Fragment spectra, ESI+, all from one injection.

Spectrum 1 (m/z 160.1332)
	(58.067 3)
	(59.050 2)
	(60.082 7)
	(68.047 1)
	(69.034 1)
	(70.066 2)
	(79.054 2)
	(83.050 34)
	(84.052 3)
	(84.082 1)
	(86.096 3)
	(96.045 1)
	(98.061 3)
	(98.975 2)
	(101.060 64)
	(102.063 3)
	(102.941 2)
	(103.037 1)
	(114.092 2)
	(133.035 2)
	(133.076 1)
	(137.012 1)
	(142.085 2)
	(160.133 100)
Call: Ion formula C8H18NO2+; adduct and structure open. Confidence 1.00. Observed at 15 s.
Peak assignments: 83.050 C5H7O+ (loss of C3H11NO); 86.096 C5H12N+ (loss of C3H6O2); 101.060 C5H9O2+ (loss of C3H9N); 160.133 precursor

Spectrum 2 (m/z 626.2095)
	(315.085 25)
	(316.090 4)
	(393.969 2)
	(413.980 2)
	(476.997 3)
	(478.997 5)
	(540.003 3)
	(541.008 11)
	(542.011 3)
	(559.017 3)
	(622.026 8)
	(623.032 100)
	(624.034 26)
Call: Unassigned. Observed at 185 s.

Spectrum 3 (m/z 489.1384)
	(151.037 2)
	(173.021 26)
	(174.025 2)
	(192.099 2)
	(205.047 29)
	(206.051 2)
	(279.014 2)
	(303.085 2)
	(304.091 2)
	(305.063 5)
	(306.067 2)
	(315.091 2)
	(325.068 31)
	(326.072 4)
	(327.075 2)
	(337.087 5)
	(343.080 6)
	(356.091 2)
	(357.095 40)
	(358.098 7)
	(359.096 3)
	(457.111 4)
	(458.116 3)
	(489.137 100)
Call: Likely formula C22H26O11 ([M+Na]+, ion C22H26NaO11+). Confidence 0.99. Observed at 199 s.
Peak assignments: 151.037 C6H8NaO3+; 173.021 C8H6NaO3+; 205.047 C9H10NaO4+; 303.085 C14H16NaO6+ (loss of C8H10O5); 305.063 C13H14NaO7+ (loss of C9H12O4); 315.091 C10H19O11+ (loss of C12H7Na); 325.068 C16H14NaO6+ (loss of C6H12O5); 343.080 C18H15O7+ (loss of C4H11NaO4); 357.095 C17H18NaO7+ (loss of C5H8O4); 457.111 C21H22NaO10+ (loss of CH4O); 489.137 precursor

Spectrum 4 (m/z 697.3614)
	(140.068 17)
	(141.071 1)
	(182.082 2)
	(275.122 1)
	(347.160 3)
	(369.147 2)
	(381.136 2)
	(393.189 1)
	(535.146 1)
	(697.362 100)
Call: Formula only (level 4): C38H45FN8O4, [M+H]+. Observed at 242 s.
Peak assignments: 347.160 C19H19N6O+; 697.362 precursor

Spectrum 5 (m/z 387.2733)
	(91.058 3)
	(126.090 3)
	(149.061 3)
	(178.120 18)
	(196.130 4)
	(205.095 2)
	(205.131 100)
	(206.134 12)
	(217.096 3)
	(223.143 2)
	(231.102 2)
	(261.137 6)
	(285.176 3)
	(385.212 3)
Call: Ion formula C20H36N4NaO2+; adduct and structure open. Confidence 0.98. Observed at 257 s.
Peak assignments: 178.120 C9H17NNaO+; 205.131 C10H18N2NaO+ (loss of C10H18N2O)

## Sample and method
Source: Homo sapiens
Instrument: maXis
Preparation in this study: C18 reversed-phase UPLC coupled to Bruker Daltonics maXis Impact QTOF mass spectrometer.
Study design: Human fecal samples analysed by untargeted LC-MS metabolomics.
Material: feces
Method: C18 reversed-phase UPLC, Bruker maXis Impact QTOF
Dataset: ONR - Human- QTOF
